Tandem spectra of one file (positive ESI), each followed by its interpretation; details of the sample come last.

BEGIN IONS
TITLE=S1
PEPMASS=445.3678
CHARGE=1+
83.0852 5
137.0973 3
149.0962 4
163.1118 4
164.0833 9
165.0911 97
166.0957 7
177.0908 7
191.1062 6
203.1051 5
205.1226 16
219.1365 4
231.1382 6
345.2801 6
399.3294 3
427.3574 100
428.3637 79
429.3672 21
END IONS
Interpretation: Composition C29H49O3+; not identified further. Class: Prenol lipids. Elutes at 8.1 min.
Assigned peaks: 83.0852: C6H11+; 165.0911: C10H13O2+; 177.0908: C11H13O2+; 191.1062: C12H15O2+; 205.1226: C13H17O2+; 231.1382: C15H19O2+; 345.2801: C23H37O2+; 427.3574: C29H47O2+ (H2O lost); 428.3637: C29H48O2+•

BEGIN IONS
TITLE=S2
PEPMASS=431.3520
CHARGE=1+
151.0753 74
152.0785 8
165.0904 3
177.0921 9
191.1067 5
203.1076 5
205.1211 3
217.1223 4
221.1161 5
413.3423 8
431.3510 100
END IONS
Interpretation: Composition C28H47O3+; not identified further. Elutes at 6.8 min.
Assigned peaks: 151.0753: C9H11O2+; 165.0904: C10H13O2+; 177.0921: C11H13O2+; 191.1067: C12H15O2+; 203.1076: C13H15O2+; 217.1223: C14H17O2+; 221.1161: C13H17O3+; 413.3423: C28H45O2+ (H2O lost); 431.3510: precursor

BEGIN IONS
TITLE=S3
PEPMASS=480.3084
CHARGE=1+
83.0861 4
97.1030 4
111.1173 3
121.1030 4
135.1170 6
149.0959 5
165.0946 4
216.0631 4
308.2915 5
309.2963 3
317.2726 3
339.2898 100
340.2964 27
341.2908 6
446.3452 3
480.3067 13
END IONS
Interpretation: LPE 18:1, C23H46NO7P, [M+H]+; lysophosphatidylethanolamine by its class-specific fragments. Elutes at 5.9 min.
Assigned peaks: 83.0861: C6H11+; 135.1170: C10H15+; 149.0959: C10H13O+; 339.2898: C21H39O3+; 480.3067: precursor

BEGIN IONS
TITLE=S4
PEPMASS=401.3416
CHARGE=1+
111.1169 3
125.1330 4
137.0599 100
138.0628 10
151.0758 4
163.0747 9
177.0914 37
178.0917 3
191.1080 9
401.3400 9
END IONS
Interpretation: Composition C27H45O2+; not identified further. Elutes at 7.6 min.
Assigned peaks: 125.1330: C9H17+; 137.0599: C8H9O2+; 151.0758: C9H11O2+; 163.0747: C10H11O2+; 177.0914: C11H13O2+; 191.1080: C12H15O2+; 401.3400: precursor
Chance of each structure for C27H44O2 [M+H]+: CC(=CCCC1(C)CCc2cc(O)cc(C)c2O1)CCCC(C)CCCC(C)C (30%); none of these (70%)

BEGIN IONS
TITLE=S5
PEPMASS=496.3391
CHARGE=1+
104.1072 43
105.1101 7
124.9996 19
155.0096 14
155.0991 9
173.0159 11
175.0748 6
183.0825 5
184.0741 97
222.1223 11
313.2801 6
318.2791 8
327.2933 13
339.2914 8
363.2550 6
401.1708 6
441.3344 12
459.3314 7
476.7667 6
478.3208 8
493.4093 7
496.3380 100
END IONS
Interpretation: lysophosphatidylcholine; LPC 16:0; C24H50NO7P; [M+H]+. Elutes at 5.8 min.
Assigned peaks: 104.1072: C5H14NO+; 124.9996: C2H6O4P+; 155.0096: C3H8O5P+; 175.0748: C11H11O2+; 184.0741: C5H15NO4P+; 318.2791: C21H36NO+; 327.2933: C23H37N+•; 339.2914: C21H39O3+; 363.2550: C22H35O4+; 441.3344: C22H50O6P+ (C2HNO lost); 496.3380: precursor

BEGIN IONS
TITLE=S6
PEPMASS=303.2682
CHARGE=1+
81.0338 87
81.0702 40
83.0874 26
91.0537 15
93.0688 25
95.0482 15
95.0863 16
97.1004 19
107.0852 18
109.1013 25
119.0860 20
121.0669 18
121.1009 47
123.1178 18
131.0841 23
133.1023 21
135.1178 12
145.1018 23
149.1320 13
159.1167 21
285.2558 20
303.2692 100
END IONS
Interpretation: Composition C21H35O+; not identified further. Elutes at 7.3 min.
Assigned peaks: 81.0338: C5H5O+; 81.0702: C6H9+; 91.0537: C7H7+; 95.0863: C7H11+; 97.1004: C7H13+; 107.0852: C8H11+; 109.1013: C8H13+; 119.0860: C9H11+; 121.1009: C9H13+; 123.1178: C9H15+; 135.1178: C10H15+; 145.1018: C11H13+; 149.1320: C11H17+; 159.1167: C12H15+; 303.2692: precursor

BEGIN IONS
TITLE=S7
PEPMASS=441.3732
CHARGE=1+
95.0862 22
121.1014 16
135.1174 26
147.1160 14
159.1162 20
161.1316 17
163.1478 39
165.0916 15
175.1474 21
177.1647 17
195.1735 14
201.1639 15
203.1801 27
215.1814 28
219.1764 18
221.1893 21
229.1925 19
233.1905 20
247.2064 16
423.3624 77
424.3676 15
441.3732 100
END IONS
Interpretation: Composition C30H49O2+; not identified further. Class: Prenol lipids. Elutes at 6.6 min.
Assigned peaks: 95.0862: C7H11+; 121.1014: C9H13+; 135.1174: C10H15+; 147.1160: C11H15+; 159.1162: C12H15+; 161.1316: C12H17+; 163.1478: C12H19+; 165.0916: C10H13O2+; 175.1474: C13H19+; 177.1647: C13H21+; 195.1735: C13H23O+; 201.1639: C15H21+; 203.1801: C15H23+; 221.1893: C15H25O+; 233.1905: C16H25O+; 247.2064: C17H27O+; 423.3624: C30H47O+ (H2O lost); 441.3732: precursor

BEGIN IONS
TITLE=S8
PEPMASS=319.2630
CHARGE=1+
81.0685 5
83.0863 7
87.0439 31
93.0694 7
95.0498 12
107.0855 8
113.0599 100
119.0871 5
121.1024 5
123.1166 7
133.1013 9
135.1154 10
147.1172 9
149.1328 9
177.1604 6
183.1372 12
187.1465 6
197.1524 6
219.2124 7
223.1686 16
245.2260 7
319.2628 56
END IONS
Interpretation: Composition C21H35O2+; not identified further. Elutes at 6.6 min.
Assigned peaks: 83.0863: C6H11+; 87.0439: C4H7O2+; 93.0694: C7H9+; 95.0498: C6H7O+; 107.0855: C8H11+; 113.0599: C6H9O2+; 123.1166: C9H15+; 133.1013: C10H13+; 147.1172: C11H15+; 149.1328: C11H17+; 183.1372: C11H19O2+; 223.1686: C14H23O2+ (C7H12 lost); 245.2260: C18H29+ (C3H6O2 lost); 319.2628: precursor

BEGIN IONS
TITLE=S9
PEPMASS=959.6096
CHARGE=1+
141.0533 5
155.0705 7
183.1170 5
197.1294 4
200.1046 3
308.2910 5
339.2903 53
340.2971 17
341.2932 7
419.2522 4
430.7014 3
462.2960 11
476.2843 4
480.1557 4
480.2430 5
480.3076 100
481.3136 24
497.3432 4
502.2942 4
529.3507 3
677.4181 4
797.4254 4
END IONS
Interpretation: Composition C46H93N2O14P2+; not identified further. Elutes at 5.9 min.
Assigned peaks: 155.0705: C8H11O3+; 339.2903: C21H39O3+; 462.2960: C23H45NO6P+; 480.3076: C23H47NO7P+

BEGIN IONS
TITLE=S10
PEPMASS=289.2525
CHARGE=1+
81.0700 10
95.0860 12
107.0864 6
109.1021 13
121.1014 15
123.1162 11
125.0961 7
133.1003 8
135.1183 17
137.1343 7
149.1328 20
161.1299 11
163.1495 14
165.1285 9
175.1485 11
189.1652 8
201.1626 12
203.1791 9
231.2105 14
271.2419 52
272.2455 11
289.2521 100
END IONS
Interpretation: Composition C20H33O+; not identified further. Elutes at 6.0 min.
Assigned peaks: 81.0700: C6H9+; 95.0860: C7H11+; 107.0864: C8H11+; 109.1021: C8H13+; 121.1014: C9H13+; 123.1162: C9H15+; 125.0961: C8H13O+; 133.1003: C10H13+; 149.1328: C11H17+; 165.1285: C11H17O+; 175.1485: C13H19+; 189.1652: C14H21+; 203.1791: C15H23+ (C5H10O lost); 231.2105: C17H27+ (C3H6O lost); 271.2419: C20H31+ (H2O lost); 289.2521: precursor

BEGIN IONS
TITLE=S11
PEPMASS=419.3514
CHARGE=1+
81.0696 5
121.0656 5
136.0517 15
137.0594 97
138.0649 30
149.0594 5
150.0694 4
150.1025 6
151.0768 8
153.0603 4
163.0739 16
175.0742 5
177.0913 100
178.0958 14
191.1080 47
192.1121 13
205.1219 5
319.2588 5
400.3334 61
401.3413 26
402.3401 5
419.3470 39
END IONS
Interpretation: Composition C27H47O3+; not identified further. Elutes at 7.7 min.
Assigned peaks: 81.0696: C6H9+; 121.0656: C8H9O+; 136.0517: C8H8O2+•; 137.0594: C8H9O2+; 149.0594: C9H9O2+; 177.0913: C11H13O2+; 191.1080: C12H15O2+; 205.1219: C13H17O2+; 400.3334: C27H44O2+•; 401.3413: C27H45O2+ (H2O lost)

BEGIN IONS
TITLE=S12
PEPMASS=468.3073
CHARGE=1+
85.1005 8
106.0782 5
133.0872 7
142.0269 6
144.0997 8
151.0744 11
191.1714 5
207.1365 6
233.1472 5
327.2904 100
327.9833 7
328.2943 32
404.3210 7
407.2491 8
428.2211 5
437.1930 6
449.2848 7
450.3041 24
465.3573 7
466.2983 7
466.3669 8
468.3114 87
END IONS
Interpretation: Level 3: LPE 17:0 | C22H46NO7P | [M+H]+. Elutes at 6.1 min.
Assigned peaks: 85.1005: C6H13+; 142.0269: C2H9NO4P+; 327.2904: C20H39O3+; 468.3114: precursor

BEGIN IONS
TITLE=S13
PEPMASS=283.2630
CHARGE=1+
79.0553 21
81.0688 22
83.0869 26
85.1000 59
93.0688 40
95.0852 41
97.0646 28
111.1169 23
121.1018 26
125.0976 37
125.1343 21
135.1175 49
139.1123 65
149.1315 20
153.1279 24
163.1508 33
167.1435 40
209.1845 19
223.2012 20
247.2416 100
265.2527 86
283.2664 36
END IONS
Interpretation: Composition C18H35O2+; not identified further. Elutes at 6.5 min.
Assigned peaks: 79.0553: C6H7+; 95.0852: C7H11+; 97.0646: C6H9O+; 111.1169: C8H15+; 121.1018: C9H13+; 135.1175: C10H15+; 139.1123: C9H15O+; 153.1279: C10H17O+; 167.1435: C11H19O+; 247.2416: C18H31+ (2 H2O lost); 265.2527: C18H33O+ (H2O lost); 283.2664: precursor

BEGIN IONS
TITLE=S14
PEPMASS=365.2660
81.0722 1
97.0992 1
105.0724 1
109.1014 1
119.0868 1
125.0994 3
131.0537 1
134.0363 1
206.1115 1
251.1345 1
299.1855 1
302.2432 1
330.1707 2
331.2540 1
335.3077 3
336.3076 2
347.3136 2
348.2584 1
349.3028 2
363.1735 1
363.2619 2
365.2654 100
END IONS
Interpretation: Unassigned. Elutes at 6.1 min.

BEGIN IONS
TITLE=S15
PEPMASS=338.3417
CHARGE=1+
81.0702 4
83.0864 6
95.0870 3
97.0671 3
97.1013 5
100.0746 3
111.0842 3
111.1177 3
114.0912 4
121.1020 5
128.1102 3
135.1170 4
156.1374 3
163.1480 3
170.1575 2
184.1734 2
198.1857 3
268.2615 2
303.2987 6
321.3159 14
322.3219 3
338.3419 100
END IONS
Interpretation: Likely formula C22H43NO ([M+H]+, ion C22H44NO+). Elutes at 8.4 min.
Assigned peaks: 81.0702: C6H9+; 83.0864: C6H11+; 97.1013: C7H13+; 111.1177: C8H15+; 114.0912: C6H12NO+; 121.1020: C9H13+; 135.1170: C10H15+; 163.1480: C12H19+; 198.1857: C12H24NO+; 321.3159: C22H41O+ (NH3 lost); 338.3419: precursor

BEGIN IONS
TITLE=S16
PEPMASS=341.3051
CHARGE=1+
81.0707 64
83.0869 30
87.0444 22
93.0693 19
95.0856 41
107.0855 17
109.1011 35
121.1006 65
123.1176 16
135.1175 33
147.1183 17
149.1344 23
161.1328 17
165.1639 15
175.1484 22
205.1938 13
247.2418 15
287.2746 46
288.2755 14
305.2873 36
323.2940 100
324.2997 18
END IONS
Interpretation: Composition C21H41O3+; not identified further. Elutes at 6.7 min.
Assigned peaks: 81.0707: C6H9+; 87.0444: C4H7O2+; 93.0693: C7H9+; 95.0856: C7H11+; 107.0855: C8H11+; 109.1011: C8H13+; 121.1006: C9H13+; 123.1176: C9H15+; 135.1175: C10H15+; 161.1328: C12H17+; 165.1639: C12H21+; 175.1484: C13H19+; 247.2418: C18H31+ (C3H10O3 lost); 287.2746: C21H35+ (3 H2O lost); 323.2940: C21H39O2+ (H2O lost)

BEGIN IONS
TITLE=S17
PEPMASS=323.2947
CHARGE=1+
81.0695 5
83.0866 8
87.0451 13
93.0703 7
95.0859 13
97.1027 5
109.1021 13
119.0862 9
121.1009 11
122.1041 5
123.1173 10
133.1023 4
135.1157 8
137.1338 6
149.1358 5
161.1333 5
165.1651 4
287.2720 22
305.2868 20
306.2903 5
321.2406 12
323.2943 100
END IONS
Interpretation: Composition C21H39O2+; not identified further. May be an in-source fragment of S16. Elutes at 6.7 min.
Assigned peaks: 81.0695: C6H9+; 87.0451: C4H7O2+; 93.0703: C7H9+; 95.0859: C7H11+; 109.1021: C8H13+; 119.0862: C9H11+; 121.1009: C9H13+; 123.1173: C9H15+; 133.1023: C10H13+; 161.1333: C12H17+; 287.2720: C21H35+ (2 H2O lost); 323.2943: precursor

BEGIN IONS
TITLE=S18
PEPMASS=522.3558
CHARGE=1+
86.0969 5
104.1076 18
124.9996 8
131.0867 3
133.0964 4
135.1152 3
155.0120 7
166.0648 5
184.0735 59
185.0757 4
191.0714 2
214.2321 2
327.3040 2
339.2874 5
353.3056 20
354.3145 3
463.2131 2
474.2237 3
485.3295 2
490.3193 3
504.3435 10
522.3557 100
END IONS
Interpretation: [M+H]+ of LPC 18:1, C26H52NO7P (rule-based lipid annotation). Elutes at 6.0 min.
Assigned peaks: 86.0969: C5H12N+; 104.1076: C5H14NO+; 124.9996: C2H6O4P+; 166.0648: C12H8N+; 184.0735: C5H15NO4P+; 353.3056: C22H41O3+; 354.3145: C25H40N+; 504.3435: C26H51NO6P+ (H2O lost); 522.3557: precursor

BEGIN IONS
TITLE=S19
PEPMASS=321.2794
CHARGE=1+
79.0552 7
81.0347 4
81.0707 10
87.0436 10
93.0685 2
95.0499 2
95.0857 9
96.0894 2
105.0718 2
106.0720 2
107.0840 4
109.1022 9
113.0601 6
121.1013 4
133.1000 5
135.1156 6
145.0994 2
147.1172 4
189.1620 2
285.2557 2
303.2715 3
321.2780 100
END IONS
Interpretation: Composition C21H37O2+; not identified further. Elutes at 6.8 min.
Assigned peaks: 79.0552: C6H7+; 81.0707: C6H9+; 87.0436: C4H7O2+; 95.0499: C6H7O+; 95.0857: C7H11+; 109.1022: C8H13+; 113.0601: C6H9O2+; 121.1013: C9H13+; 147.1172: C11H15+; 321.2780: precursor

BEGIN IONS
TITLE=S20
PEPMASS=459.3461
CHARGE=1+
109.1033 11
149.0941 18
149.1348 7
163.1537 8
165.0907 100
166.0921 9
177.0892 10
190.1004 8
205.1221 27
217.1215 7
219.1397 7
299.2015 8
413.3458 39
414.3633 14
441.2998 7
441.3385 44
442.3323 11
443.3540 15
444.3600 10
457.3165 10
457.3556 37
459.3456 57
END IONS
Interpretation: Composition C29H47O4+; not identified further. Elutes at 7.3 min.
Assigned peaks: 165.0907: C10H13O2+; 205.1221: C13H17O2+; 217.1215: C14H17O2+; 299.2015: C20H27O2+; 441.3385: C29H45O3+ (H2O lost); 459.3456: precursor

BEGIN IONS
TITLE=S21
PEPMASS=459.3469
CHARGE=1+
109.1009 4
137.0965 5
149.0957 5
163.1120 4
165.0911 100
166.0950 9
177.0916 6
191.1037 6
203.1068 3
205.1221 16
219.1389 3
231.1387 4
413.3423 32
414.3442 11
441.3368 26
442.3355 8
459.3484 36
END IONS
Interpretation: Composition C29H47O4+; not identified further. Elutes at 7.8 min.
Assigned peaks: 137.0965: C9H13O+; 149.0957: C10H13O+; 163.1120: C11H15O+; 165.0911: C10H13O2+; 177.0916: C11H13O2+; 205.1221: C13H17O2+; 413.3423: C28H45O2+ (CH2O2 lost); 441.3368: C29H45O3+ (H2O lost); 459.3484: precursor

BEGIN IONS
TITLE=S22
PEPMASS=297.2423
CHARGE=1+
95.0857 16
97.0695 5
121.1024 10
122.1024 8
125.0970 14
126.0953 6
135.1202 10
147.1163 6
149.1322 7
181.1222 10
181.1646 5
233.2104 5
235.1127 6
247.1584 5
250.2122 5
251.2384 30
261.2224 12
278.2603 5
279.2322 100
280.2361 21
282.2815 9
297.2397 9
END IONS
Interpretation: Composition C18H33O3+; not identified further. Elutes at 6.3 min.
Assigned peaks: 95.0857: C7H11+; 125.0970: C8H13O+; 147.1163: C11H15+; 149.1322: C11H17+; 181.1222: C11H17O2+; 233.2104: C13H29O3+ (C5H4 lost); 251.2384: C17H31O+ (CH2O2 lost); 261.2224: C18H29O+ (2 H2O lost); 279.2322: C18H31O2+ (H2O lost); 297.2397: precursor

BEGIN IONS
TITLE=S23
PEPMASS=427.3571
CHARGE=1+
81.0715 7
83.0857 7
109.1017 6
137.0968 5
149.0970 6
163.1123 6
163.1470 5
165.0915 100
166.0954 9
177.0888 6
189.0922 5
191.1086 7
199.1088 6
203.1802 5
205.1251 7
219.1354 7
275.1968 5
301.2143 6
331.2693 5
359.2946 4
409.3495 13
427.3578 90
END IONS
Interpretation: Likely formula C29H46O2 ([M+H]+, ion C29H47O2+). Class: Prenol lipids. Elutes at 7.5 min.
Assigned peaks: 83.0857: C6H11+; 109.1017: C8H13+; 137.0968: C9H13O+; 149.0970: C10H13O+; 163.1123: C11H15O+; 165.0915: C10H13O2+; 189.0922: C12H13O2+; 203.1802: C15H23+; 359.2946: C24H39O2+ (C5H8 lost); 427.3578: precursor
Chance of each structure for C29H46O2 [M+H]+: CC(C)=CCCC(C)=CCCC(C)CCCC1(C)CCc2c(C)c(O)c(C)c(C)c2O1 (37%); Cc1c(C)c2c(c(C)c1O)CCC(C)(CCCC(C)CC=CC(C)C=CCC(C)C)O2 (11%); C=CC(C(C)CCC=C(C)CCCC(C)C)C1(C)CCc2c(C)c(O)c(C)c(C)c2O1 (8%); none of these (44%)

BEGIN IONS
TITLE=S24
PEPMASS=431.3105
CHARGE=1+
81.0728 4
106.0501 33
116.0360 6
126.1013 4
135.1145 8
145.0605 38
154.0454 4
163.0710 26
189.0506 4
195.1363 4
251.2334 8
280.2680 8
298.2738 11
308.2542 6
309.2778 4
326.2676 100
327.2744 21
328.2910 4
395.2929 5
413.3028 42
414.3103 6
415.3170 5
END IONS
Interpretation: Likely formula C22H42N2O6 ([M+H]+, ion C22H43N2O6+). Elutes at 5.9 min.
Assigned peaks: 106.0501: C3H8NO3+; 145.0605: C5H9N2O3+; 163.0710: C5H11N2O4+; 189.0506: C6H9N2O5+; 298.2738: C18H36NO2+; 326.2676: C19H36NO3+; 395.2929: C22H39N2O4+ (2 H2O lost); 413.3028: C22H41N2O5+ (H2O lost)
Chance of each structure for C22H42N2O6 [M+H]+: N-3-hydroxy-13-methyl-hexadecanoyl glycyl-serine, CC(C)CCCCCCCCCCCC(O)CC(=O)NCC(=O)NC(CO)C(=O)O (46%); CCCCCCCCCCCCCCC(O)CC(=O)NCC(=O)NC(CO)C(=O)O (in silico) (4%); none of these (50%)

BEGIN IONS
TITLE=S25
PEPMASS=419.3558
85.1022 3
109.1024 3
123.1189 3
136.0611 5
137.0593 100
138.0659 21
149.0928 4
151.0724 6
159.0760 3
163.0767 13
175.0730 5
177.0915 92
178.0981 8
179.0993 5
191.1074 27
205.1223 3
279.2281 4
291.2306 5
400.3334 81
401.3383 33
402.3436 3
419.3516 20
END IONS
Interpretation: No annotation. Elutes at 7.7 min.

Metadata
Species: Homo sapiens
Mass spectrometer: maXis impact HD
Run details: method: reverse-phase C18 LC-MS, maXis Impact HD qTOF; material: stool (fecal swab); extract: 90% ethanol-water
Title: American Gut Phase 1 - Metabolomics
